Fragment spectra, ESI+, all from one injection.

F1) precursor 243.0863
strong (>30%): 155.0704 [C8H11O3+] 181.0496 [C9H9O4+] 140.0469 [C7H8O3+•] 243.0853 [precursor] 207.0657 [C11H11O4+]
medium (5-30%): 193.0497 [C10H9O4+] 165.0551 [C9H9O3+] 225.0763 [C11H13O5+] 137.0600 [C8H9O2+] 195.0653 [C10H11O4+] 95.0492 [C6H7O+] 123.0441 [C7H7O2+] 109.0648 [C7H9O+] 179.0702 [C10H11O3+] 125.0597 [C7H9O2+] 197.0803 [C10H13O4+] 156.0744 180.0422 227.0919 61.0290 [C2H5O2+] 91.0543 [C7H7+] 139.0754 [C8H11O2+] 99.0442 [C5H7O2+] 141.0539 [C7H9O3+] 90.0633 133.0284 [C8H5O2+] 97.0650 [C6H9O+] 121.0648 [C8H9O+] 123.0806 [C8H11O+] 167.0709 [C9H11O3+] 207.1019 107.0492 [C7H7O+] 71.0497 [C4H7O+] 169.0500 [C8H9O4+] 89.0600 [C4H9O2+] 181.0862 [C10H13O3+]
ID: Ion C11H15O6+, likely [M+H]+ of C11H14O6; structure open. Likely class: Organooxygen compounds. Elutes at 1.0 min.
Possible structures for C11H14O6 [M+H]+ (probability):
  2,3-dihydroxy-1-(4-hydroxy-3,5-dimethoxyphenyl)propan-1-one, COc1cc(C(=O)C(O)CO)cc(OC)c1O: 48%
  methyl 2-hydroxy-2-(4-hydroxy-3,5-dimethoxyphenyl)acetate, COC(=O)C(O)c1cc(OC)c(O)c(OC)c1: 4%
  none of these: 48%

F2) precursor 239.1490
strong (>30%): 89.0599 [C4H9O2+] 133.0861 [C6H13O3+]
medium (5-30%): 239.1492 [precursor] 90.0631
weak (<5%): 195.1230 [C8H19O5+] 177.1124 [C8H17O4+] 105.0337 163.0754
ID: Composition C10H23O6+; not identified further. Likely class: Organooxygen compounds. Possibly formed in the source. Elutes at 0.9 min.

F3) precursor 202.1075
strong (>30%): 125.0599 [C7H9O2+] 185.0811 [C9H13O4+] 167.0705 [C9H11O3+]
medium (5-30%): 139.0755 [C8H11O2+] 149.0600 [C9H9O2+] 121.0650 [C8H9O+] 202.1077 [precursor] 97.0650 [C6H9O+] 109.0650 [C7H9O+] 99.0442 [C5H7O2+] 111.0806 [C7H11O+] 113.0963 [C7H13O+] 86.0602 126.0632 186.0845 55.0184 [C3H3O+] 155.1068 125.0961 [C8H13O+]
weak (<5%): 95.0857 [C7H11+] 71.0496 [C4H7O+] 165.0741 127.0754 [C7H11O2+] 157.0865 [C8H13O3+] 83.0494 [C5H7O+] 168.0741 93.0700 95.0493 57.0341 101.0598 111.0443 167.1067 67.0546 155.0707 184.0972 73.0287
ID: Composition C9H16NO4+; not identified further. Elutes at 0.9 min.

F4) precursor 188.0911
strong (>30%): 171.0653 [C8H11O4+] 69.0703 [C5H9+] 115.0755 [C6H11O2+]
medium (5-30%): 109.0649 [C7H9O+] 146.0601 153.0548 [C8H9O3+] 97.0649 [C6H9O+] 81.0701 [C6H9+] 135.0441 [C8H7O2+] 125.0599 [C7H9O2+] 123.0806 97.0285 [C5H5O2+] 55.9349 141.0910 172.0688 163.9403 95.0857 [C7H11+] 129.0547 [C6H9O3+] 107.0492 [C7H7O+] 164.9845 181.9510 151.0757 105.9349 118.0653 128.9507 57.0341 [C3H5O+] 73.0653 [C4H9O+] 144.0805 169.0858 90.9477 127.0755 [C7H11O2+] 153.0909 71.0494 [C4H7O+] 111.0443 [C6H7O2+] 123.9455 83.0495 [C5H7O+]
ID: Ion C8H14NO4+, likely [M+NH4]+ of C8H10O4; structure open. Elutes at 1.0 min.

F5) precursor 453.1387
strong (>30%): 139.0390 [C7H7O3+] 123.0440 [C7H7O2+]
medium (5-30%): 291.0862 [C15H15O6+] 165.0551 [C9H9O3+] 147.0442 [C9H7O2+] 225.1111 [C12H17O4+] 239.0905 [C12H15O5+] 207.0644 [C11H11O4+] 140.0680 267.1225 [C14H19O5+]
weak (<5%): 140.0434 267.0836 180.0684 303.0926
ID: Ion C21H25O11+, likely [M+H]+ of C21H24O11; structure open. Likely class: Flavonoids. Elutes at 0.8 min.
Possible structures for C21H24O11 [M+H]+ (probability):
  Catechin 7-O-glucopyranoside, OCC1OC(Oc2cc(O)c3c(c2)OC(c2ccc(O)c(O)c2)C(O)C3)C(O)C(O)C1O: 50%
  Catechin-5-O-glucoside, OCC1OC(Oc2cc(O)cc3c2CC(O)C(c2ccc(O)c(O)c2)O3)C(O)C(O)C1O: 17%
  Catechin 4'-O-glucopyranoside, OCC1OC(Oc2ccc(C3Oc4cc(O)cc(O)c4CC3O)cc2O)C(O)C(O)C1O: 7%
  Catechin 3'-glucoside, OCC1OC(Oc2cc(C3Oc4cc(O)cc(O)c4CC3O)ccc2O)C(O)C(O)C1O: 5%
  none of these: 21%

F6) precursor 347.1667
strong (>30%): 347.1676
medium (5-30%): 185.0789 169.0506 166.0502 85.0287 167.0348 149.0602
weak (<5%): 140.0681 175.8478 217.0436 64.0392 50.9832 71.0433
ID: Not annotated. Elutes at 0.8 min.

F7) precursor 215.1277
strong (>30%): 97.0649 [C6H9O+] 99.0442 [C5H7O2+] 215.1277 [precursor] 123.0805 [C8H11O+]
medium (5-30%): 127.1120 [C8H15O+] 155.1066 [C9H15O2+] 109.0650 [C7H9O+] 81.0701 [C6H9+] 71.0495 [C4H7O+] 137.0597 [C8H9O2+] 95.0856 [C7H11+] 139.0754 [C8H11O2+] 181.0857 [C10H13O3+] 95.0492 [C6H7O+] 151.0757 [C9H11O2+] 197.1171 [C11H17O3+] 199.0967 [C10H15O4+] 167.0707 [C9H11O3+] 155.0702 [C8H11O3+] 141.0910 [C8H13O2+] 179.0706 179.1069 [C11H15O2+] 98.0681 125.0601 [C7H9O2+] 197.0814 129.0545 [C6H9O3+] 111.0440 [C6H7O2+] 169.0860 [C9H13O3+] 83.0493 [C5H7O+] 93.0701 [C7H9+] 57.0340 [C3H5O+] 196.0973 151.1121 [C10H15O+]
weak (<5%): 55.0185 [C3H3O+] 127.0756 [C7H11O2+] 79.0544 [C6H7+]
ID: Composition C11H19O4+; not identified further. Elutes at 0.8 min.

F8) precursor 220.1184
strong (>30%): 185.0811 [C9H13O4+] 167.0705 [C9H11O3+]
medium (5-30%): 139.0755 [C8H11O2+] 143.0705 [C7H11O3+] 121.0649 [C8H9O+] 149.0599 [C9H9O2+] 125.0598 [C7H9O2+] 203.0918 [C9H15O5+] 141.0548 [C7H9O3+] 186.0844 90.9768 101.0234 [C4H5O3+] 85.0287 [C4H5O2+] 109.0649 [C7H9O+]
weak (<5%): 97.0649 [C6H9O+] 87.0442 [C4H7O2+] 123.0806 [C8H11O+] 107.0494 [C7H7O+] 141.0909 [C8H13O2+] 93.0700 [C7H9+] 168.0738 127.0753 111.0806 157.0864 81.0700 67.0546 95.0861
ID: Ion C9H18NO5+, likely [M+NH4]+ of C9H14O5; structure open. Elutes at 0.8 min.
Possible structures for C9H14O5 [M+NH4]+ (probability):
  3-hydroxy-4-(6-oxooxan-2-yl)butanoic acid, O=C(O)CC(O)CC1CCCC(=O)O1: 4%
  4-oxononanedioic acid, O=C(O)CCCCC(=O)CCC(=O)O: 4%
  O=C(O)CCC1CCC(CC(=O)O)O1 (in silico): 3%
  none of these: 89%

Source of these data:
Source: Homo sapiens
Mass spectrometer: Q Exactive
Study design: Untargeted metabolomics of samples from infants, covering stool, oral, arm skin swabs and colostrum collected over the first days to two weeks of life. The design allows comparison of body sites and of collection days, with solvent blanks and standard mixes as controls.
This injection: extract: ethanol-water (9:1); material: feces; time: day 4; method: C18 reverse phase, positive ESI, Q Exactive
Keywords: SEED, untargeted metabolomics, fecal
MassIVE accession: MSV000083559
